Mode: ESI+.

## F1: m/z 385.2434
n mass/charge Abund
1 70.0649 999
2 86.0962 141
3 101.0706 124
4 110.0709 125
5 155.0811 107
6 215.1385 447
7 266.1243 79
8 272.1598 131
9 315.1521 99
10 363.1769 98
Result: Ion C18H33N4O5+, likely [M+H]+ of C18H32N4O5; structure open. Confidence 0.95. RT 5.5 min.
Fragment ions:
  70.0649 C4H8N+
  86.0962 C5H12N+
  101.0706 C4H9N2O+
  110.0709 C5H8N3+
  155.0811 C7H11N2O2+
  215.1385 C10H19N2O3+ (C8H14N2O2 lost)
  272.1598 C12H22N3O4+ (C6H11NO lost)

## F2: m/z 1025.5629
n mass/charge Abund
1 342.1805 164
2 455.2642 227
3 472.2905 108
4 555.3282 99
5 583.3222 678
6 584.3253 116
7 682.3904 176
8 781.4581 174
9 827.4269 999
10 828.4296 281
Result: No confident match or formula. RT 5.5 min.

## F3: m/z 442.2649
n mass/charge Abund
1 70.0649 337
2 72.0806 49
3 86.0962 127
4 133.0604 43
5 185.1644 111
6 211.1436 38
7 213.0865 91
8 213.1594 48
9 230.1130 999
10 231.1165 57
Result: Ion C20H36N5O6+, likely [M+H]+ of C20H35N5O6; structure open. Confidence 0.98. RT 5.5 min.
Possible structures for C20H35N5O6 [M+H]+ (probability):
  CC(C)CC(N)C(=O)NC(C(=O)N1CCCC1C(=O)NC(CC(N)=O)C(=O)O)C(C)C (in silico), p=0.07
  CCC(C)C(N)C(=O)NC(C(=O)N1CCCC1C(=O)NC(CC(N)=O)C(=O)O)C(C)C (in silico), p=0.04
  not listed, p=0.89
Fragment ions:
  70.0649 C4H8N+
  72.0806 C4H10N+
  86.0962 C5H12N+
  133.0604 C4H9N2O3+
  185.1644 C10H21N2O+
  213.0865 C9H13N2O4+
  213.1594 C11H21N2O2+
  230.1130 C9H16N3O4+

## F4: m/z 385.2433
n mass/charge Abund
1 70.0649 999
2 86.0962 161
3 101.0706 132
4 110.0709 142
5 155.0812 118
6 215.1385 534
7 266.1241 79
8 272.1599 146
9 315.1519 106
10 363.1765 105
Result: Ion C18H33N4O5+, likely [M+H]+ of C18H32N4O5; structure open. Class: Polypeptides. Confidence 0.95. RT 5.5 min.
Fragment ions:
  70.0649 C4H8N+
  86.0962 C5H12N+
  101.0706 C4H9N2O+
  110.0709 C5H8N3+
  155.0812 C7H11N2O2+
  215.1385 C10H19N2O3+ (C8H14N2O2 lost)
  272.1599 C12H22N3O4+ (C6H11NO lost)

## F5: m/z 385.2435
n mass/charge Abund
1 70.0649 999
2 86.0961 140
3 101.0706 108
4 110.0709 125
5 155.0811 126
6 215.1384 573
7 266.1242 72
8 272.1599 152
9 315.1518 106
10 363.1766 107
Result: Ion C18H33N4O5+, likely [M+H]+ of C18H32N4O5; structure open. Class: Polypeptides. Confidence 0.96. RT 5.5 min.
Fragment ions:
  70.0649 C4H8N+
  86.0961 C5H12N+
  101.0706 C4H9N2O+
  110.0709 C5H8N3+
  155.0811 C7H11N2O2+
  215.1384 C10H19N2O3+ (C8H14N2O2 lost)
  272.1599 C12H22N3O4+ (C6H11NO lost)

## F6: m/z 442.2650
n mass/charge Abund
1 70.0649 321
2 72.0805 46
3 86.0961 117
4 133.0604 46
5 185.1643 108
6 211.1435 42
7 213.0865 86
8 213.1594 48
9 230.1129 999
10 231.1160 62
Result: Ion C20H36N5O6+, likely [M+H]+ of C20H35N5O6; structure open. Confidence 0.98. RT 5.5 min.
Possible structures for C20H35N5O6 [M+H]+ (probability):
  CC(C)CC(N)C(=O)NC(C(=O)N1CCCC1C(=O)NC(CC(N)=O)C(=O)O)C(C)C (in silico), p=0.07
  CCC(C)C(N)C(=O)NC(C(=O)N1CCCC1C(=O)NC(CC(N)=O)C(=O)O)C(C)C (in silico), p=0.04
  not listed, p=0.89
Fragment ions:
  70.0649 C4H8N+
  72.0805 C4H10N+
  86.0961 C5H12N+
  133.0604 C4H9N2O3+
  185.1643 C10H21N2O+
  211.1435 C11H19N2O2+
  213.0865 C9H13N2O4+
  213.1594 C11H21N2O2+
  230.1129 C9H16N3O4+

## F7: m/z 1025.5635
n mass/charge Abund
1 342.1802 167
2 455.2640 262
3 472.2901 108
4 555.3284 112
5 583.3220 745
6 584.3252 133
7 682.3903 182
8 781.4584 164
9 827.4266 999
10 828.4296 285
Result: No confident match or formula. RT 5.5 min.

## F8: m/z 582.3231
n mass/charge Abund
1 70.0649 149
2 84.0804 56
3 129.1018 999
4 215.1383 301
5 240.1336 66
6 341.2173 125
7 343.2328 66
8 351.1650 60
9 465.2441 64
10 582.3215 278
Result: Ion C26H44N7O8+, likely [M+H]+ of C26H43N7O8; structure open. Confidence 0.92. RT 5.5 min.
Fragment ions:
  70.0649 C4H8N+
  84.0804 C5H10N+
  129.1018 C6H13N2O+
  215.1383 C10H19N2O3+
  240.1336 C11H18N3O3+
  341.2173 C16H29N4O4+
  343.2328 C16H31N4O4+
  351.1650 C16H23N4O5+
  465.2441 C21H33N6O6+ (C5H11NO2 lost)
  582.3215 C26H44N7O8+ precursor

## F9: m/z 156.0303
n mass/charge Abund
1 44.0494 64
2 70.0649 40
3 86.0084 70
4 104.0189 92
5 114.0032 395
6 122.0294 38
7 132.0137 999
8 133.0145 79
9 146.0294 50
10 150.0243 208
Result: No annotation. RT 5.5 min.

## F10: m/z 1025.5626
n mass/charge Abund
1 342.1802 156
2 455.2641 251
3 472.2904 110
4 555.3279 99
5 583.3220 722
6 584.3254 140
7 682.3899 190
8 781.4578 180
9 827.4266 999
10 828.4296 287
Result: No confident match or formula. RT 5.5 min.

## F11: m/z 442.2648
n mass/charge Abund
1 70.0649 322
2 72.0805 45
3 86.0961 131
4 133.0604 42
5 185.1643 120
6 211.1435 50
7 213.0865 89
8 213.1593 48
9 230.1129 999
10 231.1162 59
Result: Ion C20H36N5O6+, likely [M+H]+ of C20H35N5O6; structure open. Confidence 0.98. RT 5.5 min.
Possible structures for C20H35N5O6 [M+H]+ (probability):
  CC(C)CC(N)C(=O)NC(C(=O)N1CCCC1C(=O)NC(CC(N)=O)C(=O)O)C(C)C (in silico), p=0.07
  CCC(C)C(N)C(=O)NC(C(=O)N1CCCC1C(=O)NC(CC(N)=O)C(=O)O)C(C)C (in silico), p=0.04
  not listed, p=0.89
Fragment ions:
  70.0649 C4H8N+
  72.0805 C4H10N+
  86.0961 C5H12N+
  133.0604 C4H9N2O3+
  185.1643 C10H21N2O+
  211.1435 C11H19N2O2+
  213.0865 C9H13N2O4+
  213.1593 C11H21N2O2+
  230.1129 C9H16N3O4+

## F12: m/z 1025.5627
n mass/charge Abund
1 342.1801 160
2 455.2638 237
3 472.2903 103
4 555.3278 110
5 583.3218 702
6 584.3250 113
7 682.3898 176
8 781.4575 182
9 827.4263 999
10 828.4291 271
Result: Unknown. RT 5.5 min.

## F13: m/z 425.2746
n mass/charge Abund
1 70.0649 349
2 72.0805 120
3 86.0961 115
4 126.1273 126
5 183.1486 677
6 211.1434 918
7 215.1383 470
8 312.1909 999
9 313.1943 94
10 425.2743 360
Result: Ion C21H37N4O5+, likely [M+H]+ of C21H36N4O5; structure open. Class: Polypeptides. Confidence 0.97. RT 5.6 min.
Fragment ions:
  70.0649 C4H8N+
  72.0805 C4H10N+
  86.0961 C5H12N+
  126.1273 C8H16N+
  183.1486 C10H19N2O+
  211.1434 C11H19N2O2+
  215.1383 C10H19N2O3+
  312.1909 C15H26N3O4+ (C6H11NO lost)
  425.2743 C21H37N4O5+ precursor

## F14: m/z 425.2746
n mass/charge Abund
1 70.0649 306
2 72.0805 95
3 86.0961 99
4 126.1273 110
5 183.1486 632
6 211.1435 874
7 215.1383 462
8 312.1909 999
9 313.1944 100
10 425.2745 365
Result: Ion C21H37N4O5+, likely [M+H]+ of C21H36N4O5; structure open. Confidence 0.97. RT 5.6 min.
Fragment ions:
  70.0649 C4H8N+
  72.0805 C4H10N+
  86.0961 C5H12N+
  126.1273 C8H16N+
  183.1486 C10H19N2O+
  211.1435 C11H19N2O2+
  215.1383 C10H19N2O3+
  312.1909 C15H26N3O4+ (C6H11NO lost)
  425.2745 C21H37N4O5+ precursor

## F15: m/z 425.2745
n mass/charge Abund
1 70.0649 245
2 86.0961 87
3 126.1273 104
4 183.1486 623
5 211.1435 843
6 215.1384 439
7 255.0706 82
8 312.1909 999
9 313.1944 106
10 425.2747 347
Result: Ion C21H37N4O5+, likely [M+H]+ of C21H36N4O5; structure open. Class: Polypeptides. Confidence 0.97. RT 5.6 min.
Fragment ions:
  70.0649 C4H8N+
  86.0961 C5H12N+
  126.1273 C8H16N+
  183.1486 C10H19N2O+
  211.1435 C11H19N2O2+
  215.1384 C10H19N2O3+
  255.0706 C9H11N4O5+ (C12H26 lost)
  312.1909 C15H26N3O4+ (C6H11NO lost)
  425.2747 C21H37N4O5+ precursor

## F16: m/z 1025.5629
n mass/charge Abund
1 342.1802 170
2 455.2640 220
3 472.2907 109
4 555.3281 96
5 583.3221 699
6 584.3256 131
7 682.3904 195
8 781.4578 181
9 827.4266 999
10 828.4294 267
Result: Not annotated. RT 5.6 min.

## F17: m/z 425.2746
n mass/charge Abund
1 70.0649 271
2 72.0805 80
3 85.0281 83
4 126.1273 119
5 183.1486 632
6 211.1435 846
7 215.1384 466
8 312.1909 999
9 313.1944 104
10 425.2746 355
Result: Ion C21H37N4O5+, likely [M+H]+ of C21H36N4O5; structure open. Class: Polypeptides. Confidence 0.96. RT 5.6 min.
Fragment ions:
  70.0649 C4H8N+
  72.0805 C4H10N+
  85.0281 C4H5O2+
  126.1273 C8H16N+
  183.1486 C10H19N2O+
  211.1435 C11H19N2O2+
  215.1384 C10H19N2O3+
  312.1909 C15H26N3O4+ (C6H11NO lost)
  425.2746 C21H37N4O5+ precursor

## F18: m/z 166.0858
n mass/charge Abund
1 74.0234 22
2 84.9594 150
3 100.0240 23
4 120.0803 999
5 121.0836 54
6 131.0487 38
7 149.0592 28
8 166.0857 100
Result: Phenylalanine, NC(Cc1ccccc1)C(=O)O; C9H11NO2, [M+H]+. No standard was run. Confidence 0.91. RT 5.6 min.
Possible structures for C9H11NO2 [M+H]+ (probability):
  Phenylalanine, NC(Cc1ccccc1)C(=O)O, p=0.91
  not listed, p=0.09
Fragment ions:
  120.0803 C8H10N+ phenylalanine immonium
  166.0857 C9H12NO2+ precursor

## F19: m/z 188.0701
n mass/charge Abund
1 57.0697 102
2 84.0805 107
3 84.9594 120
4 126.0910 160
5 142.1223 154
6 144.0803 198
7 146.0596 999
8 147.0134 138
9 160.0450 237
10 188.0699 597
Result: Composition C11H10NO2+; not identified further. Confidence 0.95. RT 5.7 min.
Fragment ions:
  144.0803 C10H10N+ (CO2 lost)
  146.0596 C9H8NO+ (C2H2O lost)
  188.0699 C11H10NO2+ precursor

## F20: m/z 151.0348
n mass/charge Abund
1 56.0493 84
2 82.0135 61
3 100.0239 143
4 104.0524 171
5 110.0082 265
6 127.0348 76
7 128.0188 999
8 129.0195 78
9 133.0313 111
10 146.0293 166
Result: Unknown. RT 5.7 min.

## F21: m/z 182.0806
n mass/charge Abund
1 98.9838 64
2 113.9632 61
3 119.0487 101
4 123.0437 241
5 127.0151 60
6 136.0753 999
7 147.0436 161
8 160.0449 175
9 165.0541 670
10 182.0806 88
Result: C9H11NO3, [M+H]+: Tyrosine or an isomer (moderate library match). NC(Cc1ccc(O)cc1)C(=O)O. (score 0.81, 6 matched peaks). RT 5.7 min.
Fragment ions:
  119.0487 C8H7O+ (CH5NO2 lost)
  123.0437 C7H7O2+ (C2H5NO lost)
  136.0753 C8H10NO+ (CH2O2 lost)
  147.0436 C9H7O2+ (H2O + NH3 lost)
  165.0541 C9H9O3+ (NH3 lost)
  182.0806 C9H12NO3+ precursor

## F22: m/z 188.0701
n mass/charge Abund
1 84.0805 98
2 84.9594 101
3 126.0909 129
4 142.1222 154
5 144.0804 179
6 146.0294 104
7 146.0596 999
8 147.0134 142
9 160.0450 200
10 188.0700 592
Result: Composition C11H10NO2+; not identified further. Confidence 0.98. RT 5.7 min.
Fragment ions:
  144.0804 C10H10N+ (CO2 lost)
  146.0596 C9H8NO+ (C2H2O lost)
  188.0700 C11H10NO2+ precursor

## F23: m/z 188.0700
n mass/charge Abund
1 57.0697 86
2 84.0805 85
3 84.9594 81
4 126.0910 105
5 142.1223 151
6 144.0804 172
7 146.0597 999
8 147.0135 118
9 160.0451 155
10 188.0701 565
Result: Composition C11H10NO2+; not identified further. Confidence 0.99. RT 5.7 min.
Fragment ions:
  144.0804 C10H10N+ (CO2 lost)
  146.0597 C9H8NO+ (C2H2O lost)
  188.0701 C11H10NO2+ precursor

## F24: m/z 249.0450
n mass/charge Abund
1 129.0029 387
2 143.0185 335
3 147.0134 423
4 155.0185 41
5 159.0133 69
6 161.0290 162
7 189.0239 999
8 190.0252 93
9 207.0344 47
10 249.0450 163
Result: Unknown. RT 5.7 min.

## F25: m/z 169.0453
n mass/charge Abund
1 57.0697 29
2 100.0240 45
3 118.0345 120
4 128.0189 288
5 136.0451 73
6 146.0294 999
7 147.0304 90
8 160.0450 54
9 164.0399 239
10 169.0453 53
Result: No annotation. RT 5.7 min.

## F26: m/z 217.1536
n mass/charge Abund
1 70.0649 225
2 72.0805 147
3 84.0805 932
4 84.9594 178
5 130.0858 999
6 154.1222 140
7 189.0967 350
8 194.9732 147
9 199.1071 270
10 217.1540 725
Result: Ion C10H21N2O3+, likely [M+H]+ of C10H20N2O3; structure open. Class: Carboxylic acids and derivatives. Confidence 0.97. RT 5.8 min.
Fragment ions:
  70.0649 C4H8N+ (C6H13NO3 lost)
  72.0805 C4H10N+ (C6H11NO3 lost)
  84.0805 C5H10N+ (C5H11NO3 lost)
  130.0858 C6H12NO2+ (C4H9NO lost)
  154.1222 C9H16NO+ (CH5NO2 lost)
  217.1540 C10H21N2O3+ precursor

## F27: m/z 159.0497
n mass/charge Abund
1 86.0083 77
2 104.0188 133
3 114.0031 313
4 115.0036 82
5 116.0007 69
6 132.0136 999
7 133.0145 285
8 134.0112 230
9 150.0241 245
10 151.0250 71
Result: No confident match or formula. RT 5.8 min.

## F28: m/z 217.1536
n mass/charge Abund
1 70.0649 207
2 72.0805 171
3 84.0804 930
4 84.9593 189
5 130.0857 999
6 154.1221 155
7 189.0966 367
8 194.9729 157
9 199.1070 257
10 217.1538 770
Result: Ion C10H21N2O3+, likely [M+H]+ of C10H20N2O3; structure open. Confidence 0.97. RT 5.8 min.
Fragment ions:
  70.0649 C4H8N+ (C6H13NO3 lost)
  72.0805 C4H10N+ (C6H11NO3 lost)
  84.0804 C5H10N+ (C5H11NO3 lost)
  130.0857 C6H12NO2+ (C4H9NO lost)
  154.1221 C9H16NO+ (CH5NO2 lost)
  217.1538 C10H21N2O3+ precursor

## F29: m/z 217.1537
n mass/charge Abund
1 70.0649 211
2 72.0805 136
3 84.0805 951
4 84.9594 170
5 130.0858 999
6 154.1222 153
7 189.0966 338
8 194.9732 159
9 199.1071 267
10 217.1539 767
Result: Ion C10H21N2O3+, likely [M+H]+ of C10H20N2O3; structure open. Confidence 0.97. RT 5.8 min.
Fragment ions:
  70.0649 C4H8N+ (C6H13NO3 lost)
  72.0805 C4H10N+ (C6H11NO3 lost)
  84.0805 C5H10N+ (C5H11NO3 lost)
  130.0858 C6H12NO2+ (C4H9NO lost)
  154.1222 C9H16NO+ (CH5NO2 lost)
  217.1539 C10H21N2O3+ precursor

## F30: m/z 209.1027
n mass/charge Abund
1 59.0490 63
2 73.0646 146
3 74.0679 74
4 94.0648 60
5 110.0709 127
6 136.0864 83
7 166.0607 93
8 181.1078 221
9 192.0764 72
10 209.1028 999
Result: Composition C9H13N4O2+; not identified further. Confidence 0.99. RT 5.8 min.
Fragment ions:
  59.0490 C3H7O+ (C6H6N4O lost)
  73.0646 C4H9O+ (C5H4N4O lost)
  94.0648 C6H8N+ (C3H5N3O2 lost)
  110.0709 C5H8N3+ (C4H5NO2 lost)
  136.0864 C7H10N3+ (C2H3NO2 lost)
  166.0607 C7H8N3O2+ (C2H5N lost)
  181.1078 C8H13N4O+ (CO lost)
  192.0764 C9H10N3O2+ (NH3 lost)
  209.1028 C9H13N4O2+ precursor

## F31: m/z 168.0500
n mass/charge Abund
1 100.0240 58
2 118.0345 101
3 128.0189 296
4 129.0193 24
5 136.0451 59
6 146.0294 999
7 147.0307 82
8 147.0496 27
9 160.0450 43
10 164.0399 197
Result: No annotation. RT 5.9 min.

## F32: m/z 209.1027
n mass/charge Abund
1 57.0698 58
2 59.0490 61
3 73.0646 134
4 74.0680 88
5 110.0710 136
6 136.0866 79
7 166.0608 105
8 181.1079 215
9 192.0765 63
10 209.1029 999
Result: Composition C9H13N4O2+; not identified further. Confidence 0.99. RT 5.9 min.
Fragment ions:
  57.0698 C4H9+ (C5H4N4O2 lost)
  59.0490 C3H7O+ (C6H6N4O lost)
  73.0646 C4H9O+ (C5H4N4O lost)
  110.0710 C5H8N3+ (C4H5NO2 lost)
  136.0866 C7H10N3+ (C2H3NO2 lost)
  166.0608 C7H8N3O2+ (C2H5N lost)
  181.1079 C8H13N4O+ (CO lost)
  192.0765 C9H10N3O2+ (NH3 lost)
  209.1029 C9H13N4O2+ precursor

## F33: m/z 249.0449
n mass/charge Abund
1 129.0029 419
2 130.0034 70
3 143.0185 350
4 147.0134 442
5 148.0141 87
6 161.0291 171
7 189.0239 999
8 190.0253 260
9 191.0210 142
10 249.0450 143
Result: Unassigned. RT 5.9 min.

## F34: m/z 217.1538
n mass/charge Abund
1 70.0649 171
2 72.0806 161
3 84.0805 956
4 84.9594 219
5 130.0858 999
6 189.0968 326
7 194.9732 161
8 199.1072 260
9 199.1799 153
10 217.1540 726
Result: Ion C10H21N2O3+, likely [M+H]+ of C10H20N2O3; structure open. Confidence 0.97. RT 5.9 min.
Fragment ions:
  70.0649 C4H8N+ (C6H13NO3 lost)
  72.0806 C4H10N+ (C6H11NO3 lost)
  84.0805 C5H10N+ (C5H11NO3 lost)
  130.0858 C6H12NO2+ (C4H9NO lost)
  217.1540 C10H21N2O3+ precursor

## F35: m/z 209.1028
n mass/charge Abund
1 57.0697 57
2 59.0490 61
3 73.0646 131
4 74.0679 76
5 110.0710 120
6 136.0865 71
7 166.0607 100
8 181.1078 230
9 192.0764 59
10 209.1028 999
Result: Composition C9H13N4O2+; not identified further. Class: Carboxylic acids and derivatives. Confidence 0.99. RT 5.9 min.
Fragment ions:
  57.0697 C4H9+ (C5H4N4O2 lost)
  59.0490 C3H7O+ (C6H6N4O lost)
  73.0646 C4H9O+ (C5H4N4O lost)
  110.0710 C5H8N3+ (C4H5NO2 lost)
  136.0865 C7H10N3+ (C2H3NO2 lost)
  166.0607 C7H8N3O2+ (C2H5N lost)
  181.1078 C8H13N4O+ (CO lost)
  192.0764 C9H10N3O2+ (NH3 lost)
  209.1028 C9H13N4O2+ precursor

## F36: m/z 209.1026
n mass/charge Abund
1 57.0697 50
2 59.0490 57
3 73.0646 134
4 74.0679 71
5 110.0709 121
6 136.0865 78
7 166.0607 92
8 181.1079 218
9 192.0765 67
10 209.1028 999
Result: Composition C9H13N4O2+; not identified further. Confidence 0.99. RT 5.9 min.
Fragment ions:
  57.0697 C4H9+ (C5H4N4O2 lost)
  59.0490 C3H7O+ (C6H6N4O lost)
  73.0646 C4H9O+ (C5H4N4O lost)
  110.0709 C5H8N3+ (C4H5NO2 lost)
  136.0865 C7H10N3+ (C2H3NO2 lost)
  166.0607 C7H8N3O2+ (C2H5N lost)
  181.1079 C8H13N4O+ (CO lost)
  192.0765 C9H10N3O2+ (NH3 lost)
  209.1028 C9H13N4O2+ precursor

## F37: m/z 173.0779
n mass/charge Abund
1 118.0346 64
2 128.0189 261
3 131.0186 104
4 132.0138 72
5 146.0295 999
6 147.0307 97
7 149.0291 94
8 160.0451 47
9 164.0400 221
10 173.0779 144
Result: No annotation. RT 5.9 min.

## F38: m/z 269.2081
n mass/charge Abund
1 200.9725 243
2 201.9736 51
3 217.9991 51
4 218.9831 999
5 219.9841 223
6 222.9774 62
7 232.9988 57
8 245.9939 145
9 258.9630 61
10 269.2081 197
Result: Unknown. RT 5.9 min.

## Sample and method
Sample origin: Archangium primigenium
MS platform: Orbitrap Fusion
Sample: method: Orbitrap Fusion
Data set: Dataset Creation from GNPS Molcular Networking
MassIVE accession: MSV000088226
